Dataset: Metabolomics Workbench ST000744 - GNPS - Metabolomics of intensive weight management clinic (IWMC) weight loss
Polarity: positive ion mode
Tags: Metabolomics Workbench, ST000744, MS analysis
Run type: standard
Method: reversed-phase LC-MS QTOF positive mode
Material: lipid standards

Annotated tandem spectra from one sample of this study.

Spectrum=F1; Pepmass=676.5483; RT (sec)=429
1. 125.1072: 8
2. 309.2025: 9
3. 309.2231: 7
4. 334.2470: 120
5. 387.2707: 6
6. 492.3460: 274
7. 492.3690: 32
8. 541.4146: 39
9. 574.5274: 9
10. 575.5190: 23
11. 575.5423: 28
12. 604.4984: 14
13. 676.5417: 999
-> No confident match or formula.

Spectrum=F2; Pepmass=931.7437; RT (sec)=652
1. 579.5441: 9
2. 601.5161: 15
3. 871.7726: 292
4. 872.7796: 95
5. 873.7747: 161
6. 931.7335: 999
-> No confident match or formula.
